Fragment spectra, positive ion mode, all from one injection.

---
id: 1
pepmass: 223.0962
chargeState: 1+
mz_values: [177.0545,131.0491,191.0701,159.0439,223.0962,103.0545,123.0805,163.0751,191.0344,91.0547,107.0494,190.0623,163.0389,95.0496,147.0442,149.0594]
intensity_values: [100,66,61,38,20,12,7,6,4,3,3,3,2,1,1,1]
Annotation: C12H15O4+; most likely C12H14O4 as [M+H]+. No structure assigned. (p = 0.91). RT 4.1 min.
Possible structures for C12H14O4 [M+H]+ (probability): 0.06 dimethyl 2-benzylpropanedioate, COC(=O)C(Cc1ccccc1)C(=O)OC; 0.04 dimethyl 3,3a,6,6a-tetrahydropentalene-1,4-dicarboxylate, COC(=O)C1=CCC2C(C(=O)OC)=CCC12; 0.90 something else
Peaks: 103.0545 C8H7+; 123.0805 C8H11O+; 131.0491 C9H7O+; 159.0439 C10H7O2+; 163.0751 C10H11O2+; 177.0545 C10H9O3+; 191.0701 C11H11O3+; 223.0962 C12H15O4+ (precursor)

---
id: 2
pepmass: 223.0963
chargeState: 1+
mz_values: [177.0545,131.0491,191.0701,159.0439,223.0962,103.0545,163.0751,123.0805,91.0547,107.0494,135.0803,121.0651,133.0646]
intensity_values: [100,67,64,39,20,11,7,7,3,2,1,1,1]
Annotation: C12H15O4+; most likely C12H14O4 as [M+H]+. No structure assigned. (p = 0.91). RT 5.1 min.
Possible structures for C12H14O4 [M+H]+ (probability): 0.06 dimethyl 2-benzylpropanedioate, COC(=O)C(Cc1ccccc1)C(=O)OC; 0.04 dimethyl 3,3a,6,6a-tetrahydropentalene-1,4-dicarboxylate, COC(=O)C1=CCC2C(C(=O)OC)=CCC12; 0.90 something else
Peaks: 103.0545 C8H7+; 123.0805 C8H11O+; 131.0491 C9H7O+; 159.0439 C10H7O2+; 163.0751 C10H11O2+; 177.0545 C10H9O3+; 191.0701 C11H11O3+; 223.0962 C12H15O4+ (precursor)

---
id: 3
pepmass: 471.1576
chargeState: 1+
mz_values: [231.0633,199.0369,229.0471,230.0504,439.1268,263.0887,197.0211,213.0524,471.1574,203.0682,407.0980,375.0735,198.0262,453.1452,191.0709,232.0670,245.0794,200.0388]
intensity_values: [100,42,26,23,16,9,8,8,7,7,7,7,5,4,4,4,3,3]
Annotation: No annotation. RT 5.0 min.

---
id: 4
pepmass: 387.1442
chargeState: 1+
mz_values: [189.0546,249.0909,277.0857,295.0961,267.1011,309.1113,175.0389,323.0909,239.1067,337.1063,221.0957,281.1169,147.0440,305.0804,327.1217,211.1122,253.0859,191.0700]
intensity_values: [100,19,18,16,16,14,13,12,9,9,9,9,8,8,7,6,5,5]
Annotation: Best ion formula, uncertain: C21H23O7+. (p = 0.77). RT 4.1 min.
Possible structures for C21H22O7 [M+H]+ (probability): 0.14 C=C1C(=O)C23CC1(OC)CCC2C12C=CC(=O)C(C)(C(=O)O1)C2C3C(=O)OC; 0.86 something else
Peaks: 147.0440 C9H7O2+; 175.0389 C10H7O3+; 189.0546 C11H9O3+; 191.0700 C11H11O3+; 211.1122 C15H15O+; 221.0957 C16H13O+; 239.1067 C16H15O2+; 249.0909 C17H13O2+; 253.0859 C16H13O3+; 267.1011 C17H15O3+; 277.0857 C18H13O3+; 281.1169 C18H17O3+; 295.0961 C18H15O4+; 305.0804 C19H13O4+; 323.0909 C19H15O5+

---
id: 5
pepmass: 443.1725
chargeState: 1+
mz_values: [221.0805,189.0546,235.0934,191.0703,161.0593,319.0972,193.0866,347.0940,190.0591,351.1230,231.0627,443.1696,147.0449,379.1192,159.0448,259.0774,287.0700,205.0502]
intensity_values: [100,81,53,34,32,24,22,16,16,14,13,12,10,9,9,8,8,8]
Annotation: No annotation. RT 5.2 min.

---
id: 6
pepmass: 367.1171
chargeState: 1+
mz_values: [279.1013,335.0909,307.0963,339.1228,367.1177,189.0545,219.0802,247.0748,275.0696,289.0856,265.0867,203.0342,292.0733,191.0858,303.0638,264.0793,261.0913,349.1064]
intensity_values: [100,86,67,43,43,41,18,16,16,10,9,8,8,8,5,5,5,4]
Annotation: Composition C21H19O6+; not identified further. (p = 1.00). RT 5.2 min.
Peaks: 189.0545 C11H9O3+; 191.0858 C15H11+; 203.0342 C11H7O4+; 219.0802 C16H11O+; 247.0748 C17H11O2+; 261.0913 C18H13O2+; 265.0867 C17H13O3+; 279.1013 C18H15O3+; 289.0856 C19H13O3+; 307.0963 C19H15O4+; 335.0909 C20H15O5+; 339.1228 C20H19O5+; 349.1064 C21H17O5+; 367.1177 C21H19O6+ (precursor)

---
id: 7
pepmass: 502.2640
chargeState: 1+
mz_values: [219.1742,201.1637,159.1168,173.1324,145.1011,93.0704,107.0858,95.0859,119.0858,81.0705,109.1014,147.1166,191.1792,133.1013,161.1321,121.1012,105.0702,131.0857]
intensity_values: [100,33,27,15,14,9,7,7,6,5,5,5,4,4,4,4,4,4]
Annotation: C24H40NO10+; most likely C24H36O10 as [M+NH4]+. No structure assigned. Likely class: Prenol lipids. (p = 0.96). RT 4.2 min.
Peaks: 81.0705 C6H9+; 93.0704 C7H9+; 95.0859 C7H11+; 107.0858 C8H11+; 109.1014 C8H13+; 119.0858 C9H11+; 133.1013 C10H13+; 145.1011 C11H13+; 147.1166 C11H15+; 159.1168 C12H15+; 161.1321 C12H17+; 173.1324 C13H17+; 191.1792 C14H23+; 201.1637 C15H21+; 219.1742 C15H23O+

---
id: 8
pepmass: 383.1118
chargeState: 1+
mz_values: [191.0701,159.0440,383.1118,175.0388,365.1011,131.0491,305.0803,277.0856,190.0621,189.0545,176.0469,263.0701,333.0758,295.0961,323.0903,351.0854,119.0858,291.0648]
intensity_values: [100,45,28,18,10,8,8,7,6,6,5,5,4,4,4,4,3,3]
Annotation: Composition C21H19O7+; not identified further. (p = 1.00). RT 4.6 min.
Peaks: 131.0491 C9H7O+; 159.0440 C10H7O2+; 175.0388 C10H7O3+; 189.0545 C11H9O3+; 191.0701 C11H11O3+; 263.0701 C17H11O3+; 277.0856 C18H13O3+; 295.0961 C18H15O4+; 305.0803 C19H13O4+; 333.0758 C20H13O5+; 383.1118 C21H19O7+ (precursor)

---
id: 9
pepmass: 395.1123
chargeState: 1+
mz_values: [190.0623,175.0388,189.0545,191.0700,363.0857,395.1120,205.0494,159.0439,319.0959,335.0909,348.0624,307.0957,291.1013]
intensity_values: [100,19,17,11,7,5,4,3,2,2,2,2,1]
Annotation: Best ion formula, uncertain: C22H19O7+. (p = 0.85). RT 4.5 min.
Peaks: 175.0388 C10H7O3+; 189.0545 C11H9O3+; 190.0623 C11H10O3+•; 191.0700 C11H11O3+; 363.0857 C21H15O6+; 395.1120 C22H19O7+ (precursor)

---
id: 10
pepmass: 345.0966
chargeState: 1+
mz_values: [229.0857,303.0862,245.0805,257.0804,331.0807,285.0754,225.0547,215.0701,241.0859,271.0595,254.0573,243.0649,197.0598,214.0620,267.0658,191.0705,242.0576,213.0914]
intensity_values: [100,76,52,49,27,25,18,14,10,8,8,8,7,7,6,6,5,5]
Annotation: C18H17O7+; most likely C18H16O7 as [M+H]+. No structure assigned. (p = 0.90). RT 4.9 min.
Possible structures for C18H16O7 [M+H]+ (probability): 0.10 Trypacidin, COC(=O)C1=CC(=O)C=C(OC)C12Oc1cc(C)cc(OC)c1C2=O; 0.05 COC(=O)C12Oc3cc(C)cc(O)c3C(=O)C1=CC=CC2OC(C)=O; 0.03 COC(=O)c1c(O)cc2c(c1C)Oc1cc(OC)cc(C)c1C(=O)O2 (in silico); 0.82 something else
Peaks: 191.0705 C11H11O3+; 197.0598 C13H9O2+; 213.0914 C14H13O2+; 215.0701 C13H11O3+; 225.0547 C14H9O3+; 229.0857 C14H13O3+; 241.0859 C15H13O3+; 243.0649 C14H11O4+; 245.0805 C14H13O4+; 257.0804 C15H13O4+; 267.0658 C16H11O4+; 285.0754 C16H13O5+; 303.0862 C16H15O6+; 331.0807 C17H15O7+

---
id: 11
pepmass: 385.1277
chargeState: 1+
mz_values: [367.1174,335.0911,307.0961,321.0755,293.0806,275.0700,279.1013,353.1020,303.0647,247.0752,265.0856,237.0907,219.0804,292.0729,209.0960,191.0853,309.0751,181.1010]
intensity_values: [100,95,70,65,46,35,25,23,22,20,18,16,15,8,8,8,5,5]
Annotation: Composition C21H21O7+; not identified further. (p = 0.99). RT 4.7 min.
Peaks: 181.1010 C14H13+; 191.0853 C15H11+; 209.0960 C15H13O+; 219.0804 C16H11O+; 237.0907 C16H13O2+; 247.0752 C17H11O2+; 265.0856 C17H13O3+; 275.0700 C18H11O3+; 279.1013 C18H15O3+; 293.0806 C18H13O4+; 303.0647 C19H11O4+; 307.0961 C19H15O4+; 321.0755 C19H13O5+; 335.0911 C20H15O5+; 353.1020 C20H17O6+; 367.1174 C21H19O6+

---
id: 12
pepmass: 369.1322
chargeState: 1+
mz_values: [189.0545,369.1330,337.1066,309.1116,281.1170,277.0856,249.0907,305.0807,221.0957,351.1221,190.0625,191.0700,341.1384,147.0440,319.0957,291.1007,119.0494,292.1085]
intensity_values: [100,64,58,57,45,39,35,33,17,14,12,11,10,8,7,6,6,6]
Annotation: Composition C21H21O6+; not identified further. (p = 0.99). RT 4.3 min.
Peaks: 119.0494 C8H7O+; 147.0440 C9H7O2+; 189.0545 C11H9O3+; 190.0625 C11H10O3+•; 191.0700 C11H11O3+; 221.0957 C16H13O+; 249.0907 C17H13O2+; 277.0856 C18H13O3+; 281.1170 C18H17O3+; 305.0807 C19H13O4+; 309.1116 C19H17O4+; 337.1066 C20H17O5+; 341.1384 C20H21O5+; 351.1221 C21H19O5+; 369.1330 C21H21O6+ (precursor)

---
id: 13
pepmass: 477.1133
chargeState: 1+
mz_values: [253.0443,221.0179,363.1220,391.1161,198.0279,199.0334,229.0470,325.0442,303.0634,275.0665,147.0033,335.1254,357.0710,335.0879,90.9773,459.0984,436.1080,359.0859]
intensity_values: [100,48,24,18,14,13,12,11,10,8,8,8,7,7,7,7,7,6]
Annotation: Unknown. RT 4.5 min.

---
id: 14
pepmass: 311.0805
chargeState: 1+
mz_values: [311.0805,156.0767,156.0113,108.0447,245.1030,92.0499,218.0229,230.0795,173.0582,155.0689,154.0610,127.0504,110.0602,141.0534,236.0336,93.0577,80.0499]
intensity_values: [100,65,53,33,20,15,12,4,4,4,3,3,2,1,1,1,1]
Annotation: Putatively Sulfadimethoxine (C12H14N4O4S, [M+H]+): COc1cc(NS(=O)(=O)c2ccc(N)cc2)nc(OC)n1 Stereochemistry is not determined. Compound class: Benzenoids > Benzene and substituted derivatives. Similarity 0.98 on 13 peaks. RT 4.1 min.
Peaks: 92.0499 C6H6N+ (*c1ccc(N)cc1); 108.0447 C6H6NO+; 110.0602 C6H8NO+; 127.0504 C5H7N2O2+; 154.0610 C6H8N3O2+ (*Nc1cc(OC)nc(OC)n1); 156.0113 C6H6NO2S+ (*S(=O)(=O)c1ccc(N)cc1); 156.0767 C6H10N3O2+ (*Nc1cc(OC)nc(OC)n1); 218.0229 C6H8N3O4S+ (*S(=O)(=O)Nc1cc(OC)nc(OC)n1); 245.1030 C12H13N4O2+; 311.0805 C12H15N4O4S+ (precursor)

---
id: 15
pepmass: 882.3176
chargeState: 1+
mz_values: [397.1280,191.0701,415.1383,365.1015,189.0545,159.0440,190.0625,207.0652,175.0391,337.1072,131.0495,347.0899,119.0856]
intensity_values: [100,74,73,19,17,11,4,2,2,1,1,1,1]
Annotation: Not annotated. RT 4.4 min.

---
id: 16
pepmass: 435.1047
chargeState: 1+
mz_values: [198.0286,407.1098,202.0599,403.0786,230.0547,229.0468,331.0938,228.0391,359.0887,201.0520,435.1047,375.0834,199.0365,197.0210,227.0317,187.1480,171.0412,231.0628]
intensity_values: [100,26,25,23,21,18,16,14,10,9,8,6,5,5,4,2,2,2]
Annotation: C22H20NaO8+; most likely C22H20O8 as [M+Na]+. No structure assigned. (p = 0.95). RT 4.5 min.
Possible structures for C22H20O8 [M+Na]+ (probability): 0.07 COC1CCC23Oc4cccc5c4C(Oc4ccc(O)c1c42)(O3)C(OC)C(O)C5=O (in silico); 0.04 COC1CCC23Oc4ccc(O)c5c4C(Oc4ccc(O)c1c42)(O3)C(OC)CC5=O (in silico); 0.03 COC1CC(O)C23Oc4cccc5c4C(Oc4ccc(O)c1c42)(O3)C(OC)CC5=O (in silico); 0.86 something else
Peaks: 197.0210 C10H6NaO3+; 198.0286 C10H7NaO3+•; 199.0365 C10H8NaO3+; 201.0520 C10H10NaO3+; 202.0599 C10H11NaO3+•; 228.0391 C11H9NaO4+•; 229.0468 C11H10NaO4+; 230.0547 C11H11NaO4+•; 331.0938 C19H16NaO4+; 359.0887 C20H16NaO5+; 375.0834 C20H16NaO6+; 403.0786 C21H16NaO7+; 407.1098 C21H20NaO7+; 435.1047 C22H20NaO8+ (precursor)

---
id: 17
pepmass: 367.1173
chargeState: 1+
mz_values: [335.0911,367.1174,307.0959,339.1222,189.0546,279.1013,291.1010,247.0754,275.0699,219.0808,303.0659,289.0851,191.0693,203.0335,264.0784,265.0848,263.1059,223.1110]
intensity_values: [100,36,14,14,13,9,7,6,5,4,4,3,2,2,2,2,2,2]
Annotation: Composition C21H19O6+; not identified further. (p = 0.99). RT 4.5 min.
Peaks: 189.0546 C11H9O3+; 247.0754 C17H11O2+; 275.0699 C18H11O3+; 279.1013 C18H15O3+; 307.0959 C19H15O4+; 335.0911 C20H15O5+; 339.1222 C20H19O5+; 367.1174 C21H19O6+ (precursor)

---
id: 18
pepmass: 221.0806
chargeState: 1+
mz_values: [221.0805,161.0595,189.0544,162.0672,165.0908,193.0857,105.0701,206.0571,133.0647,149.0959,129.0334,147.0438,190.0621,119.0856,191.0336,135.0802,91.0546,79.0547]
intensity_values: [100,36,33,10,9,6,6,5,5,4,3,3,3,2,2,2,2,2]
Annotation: Composition C12H13O4+; not identified further. (p = 1.00). RT 4.7 min.
Peaks: 79.0547 C6H7+; 91.0546 C7H7+; 105.0701 C8H9+; 119.0856 C9H11+; 129.0334 C9H5O+; 133.0647 C9H9O+; 135.0802 C9H11O+; 147.0438 C9H7O2+; 149.0959 C10H13O+; 161.0595 C10H9O2+; 162.0672 C10H10O2+•; 165.0908 C10H13O2+; 189.0544 C11H9O3+; 191.0336 C10H7O4+; 193.0857 C11H13O3+; 206.0571 C11H10O4+•; 221.0805 C12H13O4+ (precursor)

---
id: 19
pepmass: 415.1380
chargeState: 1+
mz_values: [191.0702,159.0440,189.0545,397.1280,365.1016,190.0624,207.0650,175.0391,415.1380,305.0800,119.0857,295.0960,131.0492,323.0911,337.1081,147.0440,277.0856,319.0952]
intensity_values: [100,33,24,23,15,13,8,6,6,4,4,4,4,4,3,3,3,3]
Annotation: Composition C22H23O8+; not identified further. (p = 1.00). RT 5.0 min.
Peaks: 159.0440 C10H7O2+; 175.0391 C10H7O3+; 189.0545 C11H9O3+; 190.0624 C11H10O3+•; 191.0702 C11H11O3+; 207.0650 C11H11O4+; 365.1016 C21H17O6+; 397.1280 C22H21O7+; 415.1380 C22H23O8+ (precursor)

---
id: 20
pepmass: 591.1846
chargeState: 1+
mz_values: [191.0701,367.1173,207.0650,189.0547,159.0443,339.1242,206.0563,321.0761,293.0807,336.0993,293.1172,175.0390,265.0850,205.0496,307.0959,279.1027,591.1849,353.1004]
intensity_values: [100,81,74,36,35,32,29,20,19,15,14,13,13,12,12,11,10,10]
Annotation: Unassigned. RT 5.0 min.

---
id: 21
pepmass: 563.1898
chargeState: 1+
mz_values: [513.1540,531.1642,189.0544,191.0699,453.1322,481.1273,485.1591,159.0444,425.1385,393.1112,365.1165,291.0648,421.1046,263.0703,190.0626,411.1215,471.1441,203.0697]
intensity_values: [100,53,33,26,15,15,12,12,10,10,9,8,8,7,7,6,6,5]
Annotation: No annotation. RT 4.9 min.

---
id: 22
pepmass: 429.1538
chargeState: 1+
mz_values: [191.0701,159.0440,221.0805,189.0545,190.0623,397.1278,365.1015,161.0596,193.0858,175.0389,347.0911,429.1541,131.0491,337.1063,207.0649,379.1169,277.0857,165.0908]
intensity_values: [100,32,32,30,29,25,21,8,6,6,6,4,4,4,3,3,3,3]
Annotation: C23H25O8+; most likely C23H24O8 as [M+H]+. No structure assigned. (p = 0.88). RT 4.9 min.
Possible structures for C23H24O8 [M+H]+ (probability): 0.18 COC(=O)C=Cc1ccc(OCOc2ccc(C=CC(=O)OC)cc2OC)c(OC)c1; 0.07 COC(=O)C=Cc1cc(OC)c2c(c1)C(C(=O)OC)C(c1ccc(OC)c(OC)c1)O2; 0.75 something else
Peaks: 159.0440 C10H7O2+; 161.0596 C10H9O2+; 175.0389 C10H7O3+; 189.0545 C11H9O3+; 190.0623 C11H10O3+•; 191.0701 C11H11O3+; 193.0858 C11H13O3+; 221.0805 C12H13O4+; 347.0911 C21H15O5+; 365.1015 C21H17O6+; 397.1278 C22H21O7+; 429.1541 C23H25O8+ (precursor)

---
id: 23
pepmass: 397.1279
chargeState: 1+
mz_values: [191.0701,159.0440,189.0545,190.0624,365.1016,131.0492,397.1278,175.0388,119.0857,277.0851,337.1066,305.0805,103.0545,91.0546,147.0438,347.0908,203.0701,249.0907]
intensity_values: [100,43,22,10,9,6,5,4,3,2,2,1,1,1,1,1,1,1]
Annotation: Composition C22H21O7+; not identified further. (p = 0.99). RT 4.4 min.
Peaks: 131.0492 C9H7O+; 159.0440 C10H7O2+; 175.0388 C10H7O3+; 189.0545 C11H9O3+; 190.0624 C11H10O3+•; 191.0701 C11H11O3+; 365.1016 C21H17O6+; 397.1278 C22H21O7+ (precursor)

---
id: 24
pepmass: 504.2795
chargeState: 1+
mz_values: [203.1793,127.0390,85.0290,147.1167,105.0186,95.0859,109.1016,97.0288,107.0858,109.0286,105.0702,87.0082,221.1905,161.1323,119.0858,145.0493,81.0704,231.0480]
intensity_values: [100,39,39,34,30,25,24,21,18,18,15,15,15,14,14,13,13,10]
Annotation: C24H42NO10+; most likely C24H38O10 as [M+NH4]+. No structure assigned. Likely class: Prenol lipids. (p = 0.99). RT 4.0 min.
Peaks: 81.0704 C6H9+; 85.0290 C4H5O2+; 87.0082 C3H3O3+; 95.0859 C7H11+; 97.0288 C5H5O2+; 105.0186 C3H5O4+; 105.0702 C8H9+; 107.0858 C8H11+; 109.0286 C6H5O2+; 109.1016 C8H13+; 119.0858 C9H11+; 127.0390 C6H7O3+; 145.0493 C6H9O4+; 147.1167 C11H15+; 161.1323 C12H17+; 203.1793 C15H23+; 221.1905 C15H25O+

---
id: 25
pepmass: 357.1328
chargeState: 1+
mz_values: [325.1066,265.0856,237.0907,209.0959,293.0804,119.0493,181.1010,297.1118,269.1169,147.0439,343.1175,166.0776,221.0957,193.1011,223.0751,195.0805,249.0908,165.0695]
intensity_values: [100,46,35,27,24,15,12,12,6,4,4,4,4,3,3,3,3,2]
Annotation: Composition C20H21O6+; not identified further. (p = 0.94). RT 4.6 min.
Peaks: 119.0493 C8H7O+; 147.0439 C9H7O2+; 181.1010 C14H13+; 209.0959 C15H13O+; 237.0907 C16H13O2+; 265.0856 C17H13O3+; 269.1169 C17H17O3+; 293.0804 C18H13O4+; 297.1118 C18H17O4+; 325.1066 C19H17O5+

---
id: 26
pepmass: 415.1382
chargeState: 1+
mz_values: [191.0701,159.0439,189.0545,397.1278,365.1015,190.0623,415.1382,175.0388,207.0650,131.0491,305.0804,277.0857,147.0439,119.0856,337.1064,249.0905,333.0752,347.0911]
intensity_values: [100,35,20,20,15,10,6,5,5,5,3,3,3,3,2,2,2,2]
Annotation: Composition C22H23O8+; not identified further. (p = 1.00). RT 4.1 min.
Peaks: 131.0491 C9H7O+; 159.0439 C10H7O2+; 175.0388 C10H7O3+; 189.0545 C11H9O3+; 190.0623 C11H10O3+•; 191.0701 C11H11O3+; 207.0650 C11H11O4+; 365.1015 C21H17O6+; 397.1278 C22H21O7+; 415.1382 C22H23O8+ (precursor)

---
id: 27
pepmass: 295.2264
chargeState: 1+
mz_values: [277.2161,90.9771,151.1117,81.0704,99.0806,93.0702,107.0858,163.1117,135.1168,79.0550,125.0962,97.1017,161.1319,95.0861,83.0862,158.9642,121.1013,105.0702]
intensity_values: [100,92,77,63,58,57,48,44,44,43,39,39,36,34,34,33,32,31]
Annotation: Composition C18H31O3+; not identified further. (p = 1.00). RT 5.2 min.
Peaks: 79.0550 C6H7+; 81.0704 C6H9+; 83.0862 C6H11+; 93.0702 C7H9+; 95.0861 C7H11+; 97.1017 C7H13+; 99.0806 C6H11O+; 105.0702 C8H9+; 107.0858 C8H11+; 121.1013 C9H13+; 125.0962 C8H13O+; 135.1168 C10H15+; 151.1117 C10H15O+; 161.1319 C12H17+; 163.1117 C11H15O+; 277.2161 C18H29O2+

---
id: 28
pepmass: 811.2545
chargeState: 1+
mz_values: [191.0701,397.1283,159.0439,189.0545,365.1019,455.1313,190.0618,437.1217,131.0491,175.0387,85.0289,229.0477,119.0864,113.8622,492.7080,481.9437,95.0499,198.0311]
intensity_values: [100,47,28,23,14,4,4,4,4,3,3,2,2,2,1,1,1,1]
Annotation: Unknown. RT 4.3 min.

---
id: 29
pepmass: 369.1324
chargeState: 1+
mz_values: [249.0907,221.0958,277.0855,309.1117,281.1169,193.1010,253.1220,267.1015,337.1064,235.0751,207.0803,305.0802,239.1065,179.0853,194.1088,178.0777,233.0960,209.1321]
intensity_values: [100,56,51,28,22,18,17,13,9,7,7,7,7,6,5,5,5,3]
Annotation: Composition C21H21O6+; not identified further. (p = 0.97). RT 5.3 min.
Peaks: 179.0853 C14H11+; 193.1010 C15H13+; 207.0803 C15H11O+; 221.0958 C16H13O+; 233.0960 C17H13O+; 235.0751 C16H11O2+; 239.1065 C16H15O2+; 249.0907 C17H13O2+; 253.1220 C17H17O2+; 267.1015 C17H15O3+; 277.0855 C18H13O3+; 281.1169 C18H17O3+; 309.1117 C19H17O4+

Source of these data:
Source: Stachytarpheta cayennensis
MS platform: Q Exactive
Run details: extract: methanol-water (4:1); latitude and longitude as deposited: 21.63 N, 158.04 W; method: C18 reverse phase, positive mode, Q Exactive; material: plant
Study: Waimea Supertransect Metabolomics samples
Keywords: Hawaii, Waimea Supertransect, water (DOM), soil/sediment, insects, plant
